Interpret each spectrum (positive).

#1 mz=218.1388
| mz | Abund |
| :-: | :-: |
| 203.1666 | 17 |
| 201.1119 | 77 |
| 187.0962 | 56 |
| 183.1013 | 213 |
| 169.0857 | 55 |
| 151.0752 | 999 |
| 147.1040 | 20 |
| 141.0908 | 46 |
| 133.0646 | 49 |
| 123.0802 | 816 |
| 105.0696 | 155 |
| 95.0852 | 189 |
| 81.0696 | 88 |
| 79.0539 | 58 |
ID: Composition C10H20NO4+; not identified further. Confidence 1.00. Retention time: 5.7 min.
Peaks: 201.1119: C10H17O4+ (loss of NH3) | 187.0962: C9H15O4+ (loss of CH5N) | 183.1013: C10H15O3+ (loss of H2O + NH3) | 169.0857: C9H13O3+ (loss of CH7NO) | 151.0752: C9H11O2+ (loss of CH9NO2) | 141.0908: C8H13O2+ (loss of C2H7NO2) | 133.0646: C9H9O+ (loss of CH11NO3) | 123.0802: C8H11O+ (loss of C2H9NO3) | 105.0696: C8H9+ (loss of C2H11NO4) | 95.0852: C7H11+ (loss of C3H9NO4) | 81.0696: C6H9+ (loss of C4H11NO4) | 79.0539: C6H7+ (loss of C4H13NO4)

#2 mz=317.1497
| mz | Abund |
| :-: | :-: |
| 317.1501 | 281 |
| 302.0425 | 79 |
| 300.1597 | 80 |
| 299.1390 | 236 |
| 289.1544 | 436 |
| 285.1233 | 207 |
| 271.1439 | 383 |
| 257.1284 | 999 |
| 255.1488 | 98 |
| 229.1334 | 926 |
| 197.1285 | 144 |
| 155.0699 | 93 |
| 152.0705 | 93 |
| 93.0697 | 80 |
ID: C17H21N2O4+; most likely C17H20N2O4 as [M+H]+. No structure assigned. Class: Tetrapyrroles and derivatives. Confidence 0.82. Retention time: 5.7 min.
Chance of each structure for C17H20N2O4 [M+H]+: 0.11 CCC1=C(C)C(=O)NC1=Cc1[nH]c(C=O)c(CCC(=O)O)c1C (in silico) | 0.05 CCC1=C(C)C(=Cc2[nH]c(C=O)c(CCC(=O)O)c2C)NC1=O (in silico) | 0.84 not listed
Peaks: 317.1501: C17H21N2O4+ (precursor) | 299.1390: C17H19N2O3+ (loss of H2O) | 289.1544: C16H21N2O3+ (loss of CO) | 285.1233: C16H17N2O3+ (loss of CH4O) | 271.1439: C16H19N2O2+ (loss of CH2O2) | 257.1284: C15H17N2O2+ (loss of C2H4O2) | 255.1488: C16H19N2O+ (loss of CH2O3) | 229.1334: C14H17N2O+ (loss of C3H4O3) | 197.1285: C10H17N2O2+ (loss of C7H4O2) | 155.0699: C8H11O3+ (loss of C9H10N2O) | 152.0705: C8H10NO2+ (loss of C9H11NO2) | 93.0697: C7H9+

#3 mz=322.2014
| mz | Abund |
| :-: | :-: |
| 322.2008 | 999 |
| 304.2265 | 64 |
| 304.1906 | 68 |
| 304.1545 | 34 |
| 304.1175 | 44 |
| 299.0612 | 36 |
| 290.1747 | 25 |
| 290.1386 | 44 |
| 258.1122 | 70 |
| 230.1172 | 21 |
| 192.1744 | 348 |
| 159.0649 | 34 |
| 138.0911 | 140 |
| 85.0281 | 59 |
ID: Composition C18H28NO4+; not identified further. Confidence 0.95. Retention time: 5.7 min.
Peaks: 322.2008: C18H28NO4+ (precursor) | 304.1906: C18H26NO3+ (loss of H2O) | 290.1747: C17H24NO3+ (loss of CH4O) | 192.1744: C13H22N+ (loss of C5H6O4) | 159.0649: C7H11O4+ (loss of C11H17N) | 138.0911: C8H12NO+ (loss of C10H16O3) | 85.0281: C4H5O2+

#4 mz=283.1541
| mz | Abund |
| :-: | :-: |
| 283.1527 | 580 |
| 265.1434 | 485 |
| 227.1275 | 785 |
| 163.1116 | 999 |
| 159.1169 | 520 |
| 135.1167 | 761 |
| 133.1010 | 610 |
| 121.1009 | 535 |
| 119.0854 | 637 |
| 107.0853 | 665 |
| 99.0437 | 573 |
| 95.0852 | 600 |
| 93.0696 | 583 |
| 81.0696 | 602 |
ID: Composition C15H23O5+; not identified further. Confidence 1.00. Retention time: 5.8 min.
Peaks: 283.1527: C15H23O5+ (precursor) | 265.1434: C15H21O4+ (loss of H2O) | 227.1275: C12H19O4+ (loss of C3H4O) | 163.1116: C11H15O+ (loss of C4H8O4) | 159.1169: C12H15+ (loss of C3H8O5) | 135.1167: C10H15+ (loss of C5H8O5) | 133.1010: C10H13+ (loss of C5H10O5) | 121.1009: C9H13+ (loss of C6H10O5) | 119.0854: C9H11+ (loss of C6H12O5) | 107.0853: C8H11+ (loss of C7H12O5) | 99.0437: C5H7O2+ (loss of C10H16O3) | 95.0852: C7H11+ (loss of C8H12O5) | 93.0696: C7H9+ (loss of C8H14O5) | 81.0696: C6H9+

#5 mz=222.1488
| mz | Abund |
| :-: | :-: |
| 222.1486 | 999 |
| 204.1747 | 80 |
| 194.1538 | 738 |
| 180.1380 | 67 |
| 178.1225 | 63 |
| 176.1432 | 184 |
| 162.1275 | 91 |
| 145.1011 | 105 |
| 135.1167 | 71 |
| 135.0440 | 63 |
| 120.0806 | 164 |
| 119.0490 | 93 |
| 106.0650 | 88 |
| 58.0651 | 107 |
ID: Composition C13H20NO2+; not identified further. Confidence 0.97. Retention time: 5.8 min.
Peaks: 222.1486: C13H20NO2+ (precursor) | 194.1538: C12H20NO+ (loss of CO) | 180.1380: C11H18NO+ (loss of C2H2O) | 178.1225: C11H16NO+ (loss of C2H4O) | 176.1432: C12H18N+ (loss of CH2O2) | 162.1275: C11H16N+ (loss of C2H4O2) | 145.1011: C11H13+ (loss of C2H7NO2) | 135.1167: C10H15+ (loss of C3H5NO2) | 135.0440: C8H7O2+ (loss of C5H13N) | 120.0806: C8H10N+ (loss of C5H10O2) | 119.0490: C8H7O+ (loss of C5H13NO) | 106.0650: C7H8N+ (loss of C6H12O2) | 58.0651: C3H8N+ (loss of C10H12O2)

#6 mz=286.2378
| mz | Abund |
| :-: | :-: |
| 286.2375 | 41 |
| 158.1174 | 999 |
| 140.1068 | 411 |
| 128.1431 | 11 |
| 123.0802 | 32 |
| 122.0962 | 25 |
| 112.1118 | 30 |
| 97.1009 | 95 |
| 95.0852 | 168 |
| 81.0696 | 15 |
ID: C16H32NO3+; most likely C16H31NO3 as [M+H]+. No structure assigned. Confidence 0.76. Retention time: 5.8 min.
Peaks: 286.2375: C16H32NO3+ (precursor) | 158.1174: C8H16NO2+ (loss of C8H16O) | 140.1068: C8H14NO+ (loss of C8H18O2) | 97.1009: C7H13+ (loss of C9H19NO3) | 95.0852: C7H11+ (loss of C9H21NO3)

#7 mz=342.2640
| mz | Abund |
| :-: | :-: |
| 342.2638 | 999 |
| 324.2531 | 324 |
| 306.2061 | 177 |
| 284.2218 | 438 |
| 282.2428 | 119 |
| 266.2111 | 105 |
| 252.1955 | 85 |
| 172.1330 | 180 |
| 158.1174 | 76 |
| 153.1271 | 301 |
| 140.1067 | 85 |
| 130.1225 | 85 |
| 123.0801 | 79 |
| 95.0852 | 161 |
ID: Composition C19H36NO4+; not identified further. Confidence 0.99. Retention time: 5.8 min.
Peaks: 342.2638: C19H36NO4+ (precursor) | 324.2531: C19H34NO3+ (loss of H2O) | 284.2218: C16H30NO3+ (loss of C3H6O) | 282.2428: C17H32NO2+ (loss of C2H4O2) | 266.2111: C16H28NO2+ (loss of C3H8O2) | 252.1955: C15H26NO2+ (loss of C4H10O2) | 172.1330: C9H18NO2+ (loss of C10H18O2) | 158.1174: C8H16NO2+ (loss of C11H20O2) | 153.1271: C10H17O+ (loss of C9H19NO3) | 140.1067: C8H14NO+ | 130.1225: C7H16NO+ | 123.0801: C8H11O+ | 95.0852: C7H11+

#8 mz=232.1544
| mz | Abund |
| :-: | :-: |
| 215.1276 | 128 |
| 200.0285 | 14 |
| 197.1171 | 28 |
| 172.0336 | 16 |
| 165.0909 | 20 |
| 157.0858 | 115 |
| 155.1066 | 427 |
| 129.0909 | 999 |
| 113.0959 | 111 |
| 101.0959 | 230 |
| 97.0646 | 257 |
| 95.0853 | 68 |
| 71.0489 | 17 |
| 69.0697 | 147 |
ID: Composition C11H22NO4+; not identified further. Confidence 1.00. Retention time: 5.8 min.
Peaks: 215.1276: C11H19O4+ (loss of NH3) | 157.0858: C8H13O3+ (loss of C3H9NO) | 155.1066: C9H15O2+ (loss of C2H7NO2) | 129.0909: C7H13O2+ (loss of C4H9NO2) | 113.0959: C7H13O+ (loss of C4H9NO3) | 101.0959: C6H13O+ (loss of C5H9NO3) | 97.0646: C6H9O+ (loss of C5H13NO3) | 95.0853: C7H11+ (loss of C4H11NO4) | 69.0697: C5H9+ (loss of C6H13NO4)

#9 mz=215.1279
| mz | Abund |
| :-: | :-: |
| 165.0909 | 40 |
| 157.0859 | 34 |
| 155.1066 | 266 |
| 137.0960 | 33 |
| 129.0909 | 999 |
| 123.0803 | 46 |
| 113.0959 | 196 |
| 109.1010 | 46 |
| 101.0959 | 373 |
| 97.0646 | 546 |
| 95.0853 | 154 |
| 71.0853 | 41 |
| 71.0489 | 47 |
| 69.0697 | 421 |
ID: Composition C11H19O4+; not identified further. Confidence 0.99. Retention time: 5.9 min.
Peaks: 155.1066: C9H15O2+ (loss of C2H4O2) | 129.0909: C7H13O2+ (loss of C4H6O2) | 123.0803: C8H11O+ (loss of C3H8O3) | 113.0959: C7H13O+ (loss of C4H6O3) | 109.1010: C8H13+ (loss of C3H6O4) | 101.0959: C6H13O+ (loss of C5H6O3) | 97.0646: C6H9O+ (loss of C5H10O3) | 95.0853: C7H11+ (loss of C4H8O4) | 71.0853: C5H11+ (loss of C6H8O4) | 71.0489: C4H7O+ (loss of C7H12O3) | 69.0697: C5H9+ (loss of C6H10O4)

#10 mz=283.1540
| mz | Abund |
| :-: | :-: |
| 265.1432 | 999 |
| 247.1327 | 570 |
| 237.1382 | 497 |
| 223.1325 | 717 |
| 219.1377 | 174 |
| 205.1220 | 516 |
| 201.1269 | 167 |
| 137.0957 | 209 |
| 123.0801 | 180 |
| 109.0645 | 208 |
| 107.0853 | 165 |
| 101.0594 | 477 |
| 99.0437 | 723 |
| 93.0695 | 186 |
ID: Composition C15H23O5+; not identified further. Confidence 1.00. Retention time: 5.9 min.
Peaks: 265.1432: C15H21O4+ (loss of H2O) | 247.1327: C15H19O3+ (loss of 2 H2O) | 223.1325: C13H19O3+ (loss of C2H4O2) | 219.1377: C14H19O2+ (loss of CH2O2 + H2O) | 205.1220: C13H17O2+ (loss of C2H6O3) | 201.1269: C14H17O+ (loss of CH6O4) | 137.0957: C9H13O+ (loss of C6H10O4) | 123.0801: C8H11O+ (loss of C7H12O4) | 109.0645: C7H9O+ (loss of C8H14O4) | 107.0853: C8H11+ (loss of C7H12O5) | 101.0594: C5H9O2+ (loss of C10H14O3) | 99.0437: C5H7O2+ (loss of C10H16O3) | 93.0695: C7H9+ (loss of C8H14O5)

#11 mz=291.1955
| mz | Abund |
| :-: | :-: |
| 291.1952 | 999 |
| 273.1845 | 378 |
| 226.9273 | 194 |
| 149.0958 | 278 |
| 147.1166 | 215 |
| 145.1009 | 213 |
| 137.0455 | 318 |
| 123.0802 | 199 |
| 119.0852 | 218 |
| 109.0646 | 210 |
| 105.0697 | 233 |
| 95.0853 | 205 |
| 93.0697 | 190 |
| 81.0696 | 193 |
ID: Composition C18H27O3+; not identified further. Confidence 1.00. Retention time: 5.9 min.
Peaks: 291.1952: C18H27O3+ (precursor) | 273.1845: C18H25O2+ (loss of H2O) | 149.0958: C10H13O+ (loss of C8H14O2) | 147.1166: C11H15+ (loss of C7H12O3) | 145.1009: C11H13+ (loss of C7H14O3) | 123.0802: C8H11O+ (loss of C10H16O2) | 119.0852: C9H11+ (loss of C9H16O3) | 109.0646: C7H9O+ (loss of C11H18O2) | 105.0697: C8H9+ (loss of C10H18O3) | 95.0853: C7H11+ (loss of C11H16O3) | 93.0697: C7H9+ (loss of C11H18O3) | 81.0696: C6H9+

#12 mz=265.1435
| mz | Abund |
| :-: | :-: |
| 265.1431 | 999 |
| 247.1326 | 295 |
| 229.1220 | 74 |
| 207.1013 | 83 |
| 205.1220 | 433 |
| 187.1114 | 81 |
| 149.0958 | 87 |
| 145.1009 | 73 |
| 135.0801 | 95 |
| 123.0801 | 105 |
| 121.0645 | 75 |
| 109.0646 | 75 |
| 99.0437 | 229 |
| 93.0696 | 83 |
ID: Composition C15H21O4+; not identified further. Confidence 1.00. Retention time: 6.0 min.
Peaks: 265.1431: C15H21O4+ (precursor) | 247.1326: C15H19O3+ (loss of H2O) | 229.1220: C15H17O2+ (loss of 2 H2O) | 207.1013: C12H15O3+ (loss of C3H6O) | 205.1220: C13H17O2+ (loss of C2H4O2) | 187.1114: C13H15O+ (loss of C2H6O3) | 149.0958: C10H13O+ (loss of C5H8O3) | 145.1009: C11H13+ (loss of C4H8O4) | 135.0801: C9H11O+ (loss of C6H10O3) | 123.0801: C8H11O+ (loss of C7H10O3) | 121.0645: C8H9O+ (loss of C7H12O3) | 109.0646: C7H9O+ (loss of C8H12O3) | 99.0437: C5H7O2+ (loss of C10H14O2) | 93.0696: C7H9+ (loss of C8H12O4)

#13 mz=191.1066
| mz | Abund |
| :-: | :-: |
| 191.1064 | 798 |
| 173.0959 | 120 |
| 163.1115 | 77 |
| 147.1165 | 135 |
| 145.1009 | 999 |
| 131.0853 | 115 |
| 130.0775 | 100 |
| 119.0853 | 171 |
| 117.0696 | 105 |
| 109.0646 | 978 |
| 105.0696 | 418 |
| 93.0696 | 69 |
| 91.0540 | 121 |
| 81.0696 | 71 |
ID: Composition C12H15O2+; not identified further. Confidence 1.00. Retention time: 6.0 min.
Peaks: 191.1064: C12H15O2+ (precursor) | 173.0959: C12H13O+ (loss of H2O) | 163.1115: C11H15O+ (loss of CO) | 147.1165: C11H15+ (loss of CO2) | 145.1009: C11H13+ (loss of CH2O2) | 131.0853: C10H11+ (loss of C2H4O2) | 119.0853: C9H11+ (loss of C3H4O2) | 117.0696: C9H9+ (loss of C3H6O2) | 109.0646: C7H9O+ (loss of C5H6O) | 105.0696: C8H9+ (loss of C4H6O2) | 93.0696: C7H9+ (loss of C5H6O2) | 91.0540: C7H7+ (loss of C5H8O2) | 81.0696: C6H9+ (loss of C6H6O2)

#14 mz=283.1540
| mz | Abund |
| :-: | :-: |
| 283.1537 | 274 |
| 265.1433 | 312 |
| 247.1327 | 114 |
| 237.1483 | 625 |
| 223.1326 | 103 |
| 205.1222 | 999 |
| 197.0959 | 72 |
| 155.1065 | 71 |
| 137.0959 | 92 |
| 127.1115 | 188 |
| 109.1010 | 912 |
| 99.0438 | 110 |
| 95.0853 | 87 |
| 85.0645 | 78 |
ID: Composition C15H23O5+; not identified further. Confidence 1.00. Retention time: 6.0 min.
Peaks: 283.1537: C15H23O5+ (precursor) | 265.1433: C15H21O4+ (loss of H2O) | 247.1327: C15H19O3+ (loss of 2 H2O) | 237.1483: C14H21O3+ (loss of CH2O2) | 223.1326: C13H19O3+ (loss of C2H4O2) | 205.1222: C13H17O2+ (loss of C2H6O3) | 197.0959: C14H13O+ (loss of CH10O4) | 155.1065: C9H15O2+ (loss of C6H8O3) | 137.0959: C9H13O+ (loss of C6H10O4) | 127.1115: C8H15O+ (loss of C7H8O4) | 109.1010: C8H13+ (loss of C7H10O5) | 99.0438: C5H7O2+ (loss of C10H16O3) | 95.0853: C7H11+ (loss of C8H12O5) | 85.0645: C5H9O+ (loss of C10H14O4)

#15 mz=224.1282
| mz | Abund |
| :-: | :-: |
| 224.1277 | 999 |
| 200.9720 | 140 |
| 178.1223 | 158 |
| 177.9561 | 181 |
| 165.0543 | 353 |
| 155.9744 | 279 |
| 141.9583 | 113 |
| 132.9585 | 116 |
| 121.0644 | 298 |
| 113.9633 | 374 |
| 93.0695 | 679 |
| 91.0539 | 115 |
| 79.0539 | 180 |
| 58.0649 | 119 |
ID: Composition C12H18NO3+; not identified further. Confidence 1.00. Retention time: 6.0 min.
Peaks: 224.1277: C12H18NO3+ (precursor) | 178.1223: C11H16NO+ (loss of CH2O2) | 165.0543: C9H9O3+ (loss of C3H9N) | 121.0644: C8H9O+ (loss of C4H9NO2) | 93.0695: C7H9+ (loss of C5H9NO3) | 91.0539: C7H7+ (loss of C5H11NO3) | 79.0539: C6H7+ (loss of C6H11NO3) | 58.0649: C3H8N+ (loss of C9H10O3)

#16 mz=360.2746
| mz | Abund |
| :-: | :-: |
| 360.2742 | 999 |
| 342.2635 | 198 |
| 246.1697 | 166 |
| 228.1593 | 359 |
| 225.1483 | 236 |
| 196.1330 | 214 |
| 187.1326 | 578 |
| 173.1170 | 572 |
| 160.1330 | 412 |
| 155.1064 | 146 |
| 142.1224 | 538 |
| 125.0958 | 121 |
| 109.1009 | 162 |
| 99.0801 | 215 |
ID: C19H38NO5+; most likely C19H37NO5 as [M+H]+. No structure assigned. Class: Fatty Acyls. Confidence 0.87. Retention time: 6.0 min.
Peaks: 360.2742: C19H38NO5+ (precursor) | 342.2635: C19H36NO4+ (loss of H2O) | 246.1697: C12H24NO4+ (loss of C7H14O) | 228.1593: C12H22NO3+ (loss of C7H16O2) | 196.1330: C11H18NO2+ (loss of C8H20O3) | 187.1326: C10H19O3+ (loss of C9H19NO2) | 173.1170: C9H17O3+ (loss of C10H21NO2) | 160.1330: C8H18NO2+ | 155.1064: C9H15O2+ | 142.1224: C8H16NO+ | 125.0958: C8H13O+ | 109.1009: C8H13+ | 99.0801: C6H11O+

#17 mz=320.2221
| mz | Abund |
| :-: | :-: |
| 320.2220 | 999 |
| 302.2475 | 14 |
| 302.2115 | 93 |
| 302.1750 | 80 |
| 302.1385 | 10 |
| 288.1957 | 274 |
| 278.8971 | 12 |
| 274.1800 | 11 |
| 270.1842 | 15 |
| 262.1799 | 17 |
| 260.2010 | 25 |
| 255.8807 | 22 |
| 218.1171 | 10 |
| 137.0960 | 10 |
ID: C19H30NO3+; most likely C19H29NO3 as [M+H]+. No structure assigned. Confidence 0.71. Retention time: 6.0 min.
Peaks: 320.2220: C19H30NO3+ (precursor) | 302.2115: C19H28NO2+ (loss of H2O) | 288.1957: C18H26NO2+ (loss of CH4O) | 274.1800: C17H24NO2+ (loss of C2H6O) | 270.1842: C18H24NO+ (loss of CH6O2) | 262.1799: C16H24NO2+ (loss of C3H6O) | 260.2010: C17H26NO+ (loss of C2H4O2)

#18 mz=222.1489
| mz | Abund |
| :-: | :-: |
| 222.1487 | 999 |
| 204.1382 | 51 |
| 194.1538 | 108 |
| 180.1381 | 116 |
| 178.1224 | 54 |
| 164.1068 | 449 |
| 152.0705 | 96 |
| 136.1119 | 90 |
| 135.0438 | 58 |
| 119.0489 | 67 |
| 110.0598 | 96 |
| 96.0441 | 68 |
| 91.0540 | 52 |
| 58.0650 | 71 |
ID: Tentative composition C13H20NO2+. Confidence 0.89. Retention time: 6.0 min.
Peaks: 222.1487: C13H20NO2+ (precursor) | 204.1382: C13H18NO+ (loss of H2O) | 194.1538: C12H20NO+ (loss of CO) | 180.1381: C11H18NO+ (loss of C2H2O) | 178.1224: C11H16NO+ (loss of C2H4O) | 164.1068: C10H14NO+ (loss of C3H6O) | 152.0705: C8H10NO2+ (loss of C5H10) | 136.1119: C9H14N+ (loss of C4H6O2) | 135.0438: C8H7O2+ (loss of C5H13N) | 119.0489: C8H7O+ (loss of C5H13NO) | 110.0598: C6H8NO+ (loss of C7H12O) | 96.0441: C5H6NO+ (loss of C8H14O) | 91.0540: C7H7+ (loss of C6H13NO2) | 58.0650: C3H8N+ (loss of C10H12O2)

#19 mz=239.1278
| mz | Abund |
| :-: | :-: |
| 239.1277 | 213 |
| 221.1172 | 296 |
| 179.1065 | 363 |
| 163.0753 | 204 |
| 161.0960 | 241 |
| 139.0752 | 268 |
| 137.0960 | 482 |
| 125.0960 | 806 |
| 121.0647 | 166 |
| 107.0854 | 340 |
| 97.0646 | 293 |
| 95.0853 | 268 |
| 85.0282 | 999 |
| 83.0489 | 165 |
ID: C13H19O4+; most likely C13H18O4 as [M+H]+. No structure assigned. Confidence 0.96. Retention time: 6.1 min.
Peaks: 239.1277: C13H19O4+ (precursor) | 221.1172: C13H17O3+ (loss of H2O) | 179.1065: C11H15O2+ (loss of C2H4O2) | 163.0753: C10H11O2+ (loss of C3H8O2) | 161.0960: C11H13O+ (loss of C2H6O3) | 139.0752: C8H11O2+ (loss of C5H8O2) | 137.0960: C9H13O+ (loss of C4H6O3) | 125.0960: C8H13O+ (loss of C5H6O3) | 121.0647: C8H9O+ (loss of C5H10O3) | 107.0854: C8H11+ (loss of C5H8O4) | 97.0646: C6H9O+ (loss of C7H10O3) | 95.0853: C7H11+ (loss of C6H8O4) | 85.0282: C4H5O2+ (loss of C9H14O2) | 83.0489: C5H7O+ (loss of C8H12O3)

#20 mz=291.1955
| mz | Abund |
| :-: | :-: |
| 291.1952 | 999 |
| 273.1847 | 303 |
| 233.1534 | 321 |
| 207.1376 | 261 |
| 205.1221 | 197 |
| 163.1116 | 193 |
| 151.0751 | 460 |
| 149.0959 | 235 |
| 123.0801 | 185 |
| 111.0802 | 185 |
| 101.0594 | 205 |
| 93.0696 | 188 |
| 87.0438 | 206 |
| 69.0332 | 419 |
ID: Composition C18H27O3+; not identified further. Confidence 1.00. Retention time: 6.1 min.
Peaks: 291.1952: C18H27O3+ (precursor) | 273.1847: C18H25O2+ (loss of H2O) | 233.1534: C15H21O2+ (loss of C3H6O) | 207.1376: C13H19O2+ (loss of C5H8O) | 205.1221: C13H17O2+ (loss of C5H10O) | 163.1116: C11H15O+ (loss of C7H12O2) | 151.0751: C9H11O2+ (loss of C9H16O) | 149.0959: C10H13O+ (loss of C8H14O2) | 123.0801: C8H11O+ (loss of C10H16O2) | 111.0802: C7H11O+ (loss of C11H16O2) | 101.0594: C5H9O2+ (loss of C13H18O) | 93.0696: C7H9+ (loss of C11H18O3) | 87.0438: C4H7O2+ | 69.0332: C4H5O+

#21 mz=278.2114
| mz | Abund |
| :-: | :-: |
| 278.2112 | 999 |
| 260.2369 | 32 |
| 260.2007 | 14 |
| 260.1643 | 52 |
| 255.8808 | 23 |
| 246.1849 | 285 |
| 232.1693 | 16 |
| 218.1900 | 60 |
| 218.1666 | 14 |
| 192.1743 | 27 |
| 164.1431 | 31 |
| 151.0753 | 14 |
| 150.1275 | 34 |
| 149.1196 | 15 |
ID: Composition C17H28NO2+; not identified further. Confidence 0.95. Retention time: 6.1 min.
Peaks: 278.2112: C17H28NO2+ (precursor) | 260.2007: C17H26NO+ (loss of H2O) | 246.1849: C16H24NO+ (loss of CH4O) | 232.1693: C15H22NO+ (loss of C2H6O) | 218.1900: C15H24N+ (loss of C2H4O2) | 192.1743: C13H22N+ (loss of C4H6O2) | 164.1431: C11H18N+ (loss of C6H10O2) | 151.0753: C9H11O2+ (loss of C8H17N) | 150.1275: C10H16N+ (loss of C7H12O2)

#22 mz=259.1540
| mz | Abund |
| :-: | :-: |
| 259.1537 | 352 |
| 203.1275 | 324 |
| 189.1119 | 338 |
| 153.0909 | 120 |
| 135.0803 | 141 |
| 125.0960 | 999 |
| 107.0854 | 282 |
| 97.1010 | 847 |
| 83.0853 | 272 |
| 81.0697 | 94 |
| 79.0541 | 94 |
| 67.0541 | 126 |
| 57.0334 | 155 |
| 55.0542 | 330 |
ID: Composition C13H23O5+; not identified further. May be an in-source fragment. Confidence 1.00. Retention time: 6.1 min.
Peaks: 259.1537: C13H23O5+ (precursor) | 203.1275: C10H19O4+ (loss of C3H4O) | 189.1119: C9H17O4+ (loss of C4H6O) | 153.0909: C9H13O2+ (loss of C4H10O3) | 135.0803: C9H11O+ (loss of C4H12O4) | 125.0960: C8H13O+ (loss of C5H10O4) | 107.0854: C8H11+ (loss of C5H12O5) | 97.1010: C7H13+ (loss of C6H10O5) | 83.0853: C6H11+ (loss of C7H12O5) | 81.0697: C6H9+ (loss of C7H14O5) | 79.0541: C6H7+ (loss of C7H16O5) | 67.0541: C5H7+ (loss of C8H16O5) | 57.0334: C3H5O+ | 55.0542: C4H7+

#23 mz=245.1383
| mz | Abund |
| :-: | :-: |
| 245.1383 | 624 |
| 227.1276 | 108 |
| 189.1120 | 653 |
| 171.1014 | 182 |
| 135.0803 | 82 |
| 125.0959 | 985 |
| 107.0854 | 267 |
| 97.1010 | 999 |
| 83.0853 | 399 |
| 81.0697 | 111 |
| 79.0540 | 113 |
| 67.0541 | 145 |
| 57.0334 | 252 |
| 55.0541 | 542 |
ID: Composition C12H21O5+; not identified further. Confidence 1.00. Retention time: 6.1 min.
Peaks: 245.1383: C12H21O5+ (precursor) | 227.1276: C12H19O4+ (loss of H2O) | 189.1120: C9H17O4+ (loss of C3H4O) | 171.1014: C9H15O3+ (loss of C3H6O2) | 135.0803: C9H11O+ (loss of C3H10O4) | 125.0959: C8H13O+ (loss of C4H8O4) | 107.0854: C8H11+ (loss of C4H10O5) | 97.1010: C7H13+ (loss of C5H8O5) | 83.0853: C6H11+ (loss of C6H10O5) | 81.0697: C6H9+ (loss of C6H12O5) | 79.0540: C6H7+ (loss of C6H14O5) | 67.0541: C5H7+ (loss of C7H14O5) | 57.0334: C3H5O+ (loss of C9H16O4) | 55.0541: C4H7+ (loss of C8H14O5)

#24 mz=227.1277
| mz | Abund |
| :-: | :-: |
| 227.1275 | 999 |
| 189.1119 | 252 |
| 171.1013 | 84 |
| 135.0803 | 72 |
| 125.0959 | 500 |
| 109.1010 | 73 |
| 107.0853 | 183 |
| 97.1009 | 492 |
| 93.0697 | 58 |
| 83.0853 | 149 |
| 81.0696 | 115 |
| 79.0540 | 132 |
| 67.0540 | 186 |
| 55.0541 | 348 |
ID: Level 3: related to the [M+H-H2O]+ ion of Azelaic acid, O=C(O)CCCCCCCC(=O)O, with +C3H4O (+56.0262 Da). 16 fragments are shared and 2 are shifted. Ion formula C12H19O4+. The scaffold is a hypothesis. Retention time: 6.1 min.
Peaks: 227.1275: C12H19O4+ (precursor) | 171.1013: C9H15O3+ (loss of C3H4O) | 135.0803: C9H11O+ (loss of C3H8O3) | 125.0959: C8H13O+ (loss of C4H6O3) | 107.0853: C8H11+ (loss of C4H8O4) | 97.1009: C7H13+ (loss of C5H6O4) | 93.0697: C7H9+ (loss of C5H10O4) | 83.0853: C6H11+ (loss of C6H8O4) | 81.0696: C6H9+ (loss of C6H10O4) | 79.0540: C6H7+ (loss of C6H12O4) | 67.0540: C5H7+ (loss of C7H12O4) | 55.0541: C4H7+ (loss of C8H12O4)

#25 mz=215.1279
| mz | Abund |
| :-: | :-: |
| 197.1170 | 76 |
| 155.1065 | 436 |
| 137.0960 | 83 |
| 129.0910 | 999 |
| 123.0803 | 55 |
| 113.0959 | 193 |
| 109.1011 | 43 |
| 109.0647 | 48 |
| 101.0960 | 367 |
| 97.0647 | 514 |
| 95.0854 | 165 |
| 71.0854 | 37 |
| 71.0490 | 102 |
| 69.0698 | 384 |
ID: Composition C11H19O4+; not identified further. Confidence 0.99. Retention time: 6.2 min.
Peaks: 197.1170: C11H17O3+ (loss of H2O) | 155.1065: C9H15O2+ (loss of C2H4O2) | 137.0960: C9H13O+ (loss of C2H6O3) | 129.0910: C7H13O2+ (loss of C4H6O2) | 123.0803: C8H11O+ (loss of C3H8O3) | 113.0959: C7H13O+ (loss of C4H6O3) | 109.1011: C8H13+ (loss of C3H6O4) | 109.0647: C7H9O+ (loss of C4H10O3) | 101.0960: C6H13O+ (loss of C5H6O3) | 97.0647: C6H9O+ (loss of C5H10O3) | 95.0854: C7H11+ (loss of C4H8O4) | 71.0490: C4H7O+ (loss of C7H12O3) | 69.0698: C5H9+ (loss of C6H10O4)

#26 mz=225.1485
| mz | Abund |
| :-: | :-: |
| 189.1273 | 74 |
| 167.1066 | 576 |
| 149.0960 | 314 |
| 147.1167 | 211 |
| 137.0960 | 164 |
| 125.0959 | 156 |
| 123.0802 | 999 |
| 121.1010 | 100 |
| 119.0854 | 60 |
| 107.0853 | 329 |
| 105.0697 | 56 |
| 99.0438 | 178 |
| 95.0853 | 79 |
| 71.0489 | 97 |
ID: Composition C13H21O3+; not identified further. Confidence 1.00. Retention time: 6.2 min.
Peaks: 189.1273: C13H17O+ (loss of 2 H2O) | 167.1066: C10H15O2+ (loss of C3H6O) | 149.0960: C10H13O+ (loss of C3H8O2) | 147.1167: C11H15+ (loss of C2H6O3) | 137.0960: C9H13O+ (loss of C4H8O2) | 125.0959: C8H13O+ (loss of C5H8O2) | 123.0802: C8H11O+ (loss of C5H10O2) | 121.1010: C9H13+ (loss of C4H8O3) | 119.0854: C9H11+ (loss of C4H10O3) | 107.0853: C8H11+ (loss of C5H10O3) | 105.0697: C8H9+ (loss of C5H12O3) | 99.0438: C5H7O2+ (loss of C8H14O) | 95.0853: C7H11+ (loss of C6H10O3) | 71.0489: C4H7O+ (loss of C9H14O2)

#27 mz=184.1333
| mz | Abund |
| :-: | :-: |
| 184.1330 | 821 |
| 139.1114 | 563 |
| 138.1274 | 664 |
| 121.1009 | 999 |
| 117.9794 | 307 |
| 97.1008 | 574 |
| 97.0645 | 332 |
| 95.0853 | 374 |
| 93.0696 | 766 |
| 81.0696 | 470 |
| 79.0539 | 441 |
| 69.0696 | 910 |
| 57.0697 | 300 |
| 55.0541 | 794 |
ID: Composition C10H18NO2+; not identified further. Confidence 1.00. Retention time: 6.2 min.
Peaks: 184.1330: C10H18NO2+ (precursor) | 139.1114: C9H15O+ (loss of CH3NO) | 138.1274: C9H16N+ (loss of CH2O2) | 121.1009: C9H13+ (loss of CH5NO2) | 97.1008: C7H13+ (loss of C3H5NO2) | 97.0645: C6H9O+ (loss of C4H9NO) | 95.0853: C7H11+ (loss of C3H7NO2) | 93.0696: C7H9+ (loss of C3H9NO2) | 81.0696: C6H9+ (loss of C4H9NO2) | 79.0539: C6H7+ (loss of C4H11NO2) | 69.0696: C5H9+ (loss of C5H9NO2) | 57.0697: C4H9+ (loss of C6H9NO2) | 55.0541: C4H7+ (loss of C6H11NO2)

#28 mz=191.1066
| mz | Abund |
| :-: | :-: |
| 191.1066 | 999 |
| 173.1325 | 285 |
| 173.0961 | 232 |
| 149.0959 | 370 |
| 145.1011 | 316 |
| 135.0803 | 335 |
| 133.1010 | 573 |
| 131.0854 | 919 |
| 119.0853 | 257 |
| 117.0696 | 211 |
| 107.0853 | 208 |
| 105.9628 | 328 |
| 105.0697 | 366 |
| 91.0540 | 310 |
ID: Composition C12H15O2+; not identified further. Confidence 1.00. Retention time: 6.3 min.
Peaks: 191.1066: C12H15O2+ (precursor) | 173.0961: C12H13O+ (loss of H2O) | 149.0959: C10H13O+ (loss of C2H2O) | 145.1011: C11H13+ (loss of CH2O2) | 135.0803: C9H11O+ (loss of C3H4O) | 133.1010: C10H13+ (loss of C2H2O2) | 131.0854: C10H11+ (loss of C2H4O2) | 119.0853: C9H11+ (loss of C3H4O2) | 117.0696: C9H9+ (loss of C3H6O2) | 107.0853: C8H11+ (loss of C4H4O2) | 105.0697: C8H9+ (loss of C4H6O2) | 91.0540: C7H7+ (loss of C5H8O2)

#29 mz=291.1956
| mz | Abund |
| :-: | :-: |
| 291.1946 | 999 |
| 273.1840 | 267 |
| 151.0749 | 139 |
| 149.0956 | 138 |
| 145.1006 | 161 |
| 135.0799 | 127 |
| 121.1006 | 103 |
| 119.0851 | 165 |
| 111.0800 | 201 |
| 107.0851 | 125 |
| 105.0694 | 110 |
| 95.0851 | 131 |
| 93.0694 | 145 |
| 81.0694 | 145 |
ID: Composition C18H27O3+; not identified further. Confidence 1.00. Retention time: 6.3 min.
Peaks: 291.1946: C18H27O3+ (precursor) | 273.1840: C18H25O2+ (loss of H2O) | 151.0749: C9H11O2+ (loss of C9H16O) | 149.0956: C10H13O+ (loss of C8H14O2) | 145.1006: C11H13+ (loss of C7H14O3) | 135.0799: C9H11O+ (loss of C9H16O2) | 121.1006: C9H13+ (loss of C9H14O3) | 119.0851: C9H11+ (loss of C9H16O3) | 111.0800: C7H11O+ (loss of C11H16O2) | 107.0851: C8H11+ (loss of C10H16O3) | 105.0694: C8H9+ (loss of C10H18O3) | 95.0851: C7H11+ (loss of C11H16O3) | 93.0694: C7H9+ (loss of C11H18O3) | 81.0694: C6H9+

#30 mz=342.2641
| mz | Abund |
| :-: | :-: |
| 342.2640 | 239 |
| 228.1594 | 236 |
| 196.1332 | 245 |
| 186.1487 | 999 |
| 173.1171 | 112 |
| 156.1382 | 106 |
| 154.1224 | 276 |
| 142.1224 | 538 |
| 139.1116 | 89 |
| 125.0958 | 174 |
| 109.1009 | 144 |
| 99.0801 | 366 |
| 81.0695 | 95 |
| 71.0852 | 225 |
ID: Composition C19H36NO4+; not identified further. Confidence 0.94. Retention time: 6.3 min.
Peaks: 342.2640: C19H36NO4+ (precursor) | 228.1594: C12H22NO3+ (loss of C7H14O) | 196.1332: C11H18NO2+ (loss of C8H18O2) | 186.1487: C10H20NO2+ (loss of C9H16O2) | 173.1171: C9H17O3+ (loss of C10H19NO) | 156.1382: C9H18NO+ (loss of C10H18O3) | 154.1224: C9H16NO+ (loss of C10H20O3) | 142.1224: C8H16NO+ | 139.1116: C9H15O+ | 125.0958: C8H13O+ | 109.1009: C8H13+ | 99.0801: C6H11O+ | 81.0695: C6H9+ | 71.0852: C5H11+

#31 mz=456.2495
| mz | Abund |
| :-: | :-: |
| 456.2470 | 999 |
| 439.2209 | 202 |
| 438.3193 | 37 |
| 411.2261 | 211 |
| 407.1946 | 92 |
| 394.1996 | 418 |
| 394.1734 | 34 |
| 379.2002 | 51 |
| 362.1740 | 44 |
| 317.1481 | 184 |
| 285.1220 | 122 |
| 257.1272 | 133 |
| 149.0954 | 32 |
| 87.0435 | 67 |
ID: Composition C25H34N3O5+; not identified further. Confidence 0.98. Retention time: 6.3 min.
Peaks: 456.2470: C25H34N3O5+ (precursor) | 439.2209: C25H31N2O5+ (loss of NH3) | 411.2261: C24H31N2O4+ (loss of CH3NO) | 407.1946: C24H27N2O4+ (loss of CH7NO) | 394.1996: C24H28NO4+ (loss of CH6N2O) | 379.2002: C23H27N2O3+ (loss of C2H7NO2) | 362.1740: C23H24NO3+ (loss of C2H10N2O2) | 317.1481: C17H21N2O4+ (loss of C8H13NO) | 285.1220: C16H17N2O3+ (loss of C9H17NO2) | 257.1272: C15H17N2O2+ (loss of C10H17NO3) | 149.0954: C10H13O+ | 87.0435: C4H7O2+

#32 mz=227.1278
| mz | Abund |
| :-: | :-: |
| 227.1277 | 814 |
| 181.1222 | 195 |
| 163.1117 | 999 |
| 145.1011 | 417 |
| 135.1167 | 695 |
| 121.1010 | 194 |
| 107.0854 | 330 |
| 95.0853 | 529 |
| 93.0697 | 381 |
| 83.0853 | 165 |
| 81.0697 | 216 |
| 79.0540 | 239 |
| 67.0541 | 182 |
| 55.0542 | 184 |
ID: C12H19O4+; most likely C12H18O4 as [M+H]+. No structure assigned. Confidence 0.91. Retention time: 6.4 min.
Peaks: 227.1277: C12H19O4+ (precursor) | 181.1222: C11H17O2+ (loss of CH2O2) | 163.1117: C11H15O+ (loss of CH2O2 + H2O) | 145.1011: C11H13+ (loss of CH6O4) | 135.1167: C10H15+ (loss of C2H4O4) | 121.1010: C9H13+ (loss of C3H6O4) | 107.0854: C8H11+ (loss of C4H8O4) | 95.0853: C7H11+ (loss of C5H8O4) | 93.0697: C7H9+ (loss of C5H10O4) | 83.0853: C6H11+ (loss of C6H8O4) | 81.0697: C6H9+ (loss of C6H10O4) | 79.0540: C6H7+ (loss of C6H12O4) | 67.0541: C5H7+ (loss of C7H12O4) | 55.0542: C4H7+ (loss of C8H12O4)

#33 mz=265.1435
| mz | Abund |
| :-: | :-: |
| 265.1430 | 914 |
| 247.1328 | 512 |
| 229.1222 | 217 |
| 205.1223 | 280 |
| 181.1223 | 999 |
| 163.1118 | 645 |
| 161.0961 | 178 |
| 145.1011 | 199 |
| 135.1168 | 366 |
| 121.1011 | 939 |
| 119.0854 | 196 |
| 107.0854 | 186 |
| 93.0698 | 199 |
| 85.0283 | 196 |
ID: Composition C15H21O4+; not identified further. Confidence 1.00. Retention time: 6.4 min.
Peaks: 265.1430: C15H21O4+ (precursor) | 247.1328: C15H19O3+ (loss of H2O) | 229.1222: C15H17O2+ (loss of 2 H2O) | 205.1223: C13H17O2+ (loss of C2H4O2) | 181.1223: C11H17O2+ (loss of C4H4O2) | 163.1118: C11H15O+ (loss of C4H6O3) | 161.0961: C11H13O+ (loss of C4H8O3) | 145.1011: C11H13+ (loss of C4H8O4) | 135.1168: C10H15+ (loss of C5H6O4) | 121.1011: C9H13+ (loss of C6H8O4) | 119.0854: C9H11+ (loss of C6H10O4) | 107.0854: C8H11+ (loss of C7H10O4) | 93.0698: C7H9+ (loss of C8H12O4) | 85.0283: C4H5O2+ (loss of C11H16O2)

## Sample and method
MS platform: Orbitrap Fusion Lumos
Preparation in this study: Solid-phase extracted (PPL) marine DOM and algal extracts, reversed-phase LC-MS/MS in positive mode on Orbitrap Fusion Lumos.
Material: algal extract
Method: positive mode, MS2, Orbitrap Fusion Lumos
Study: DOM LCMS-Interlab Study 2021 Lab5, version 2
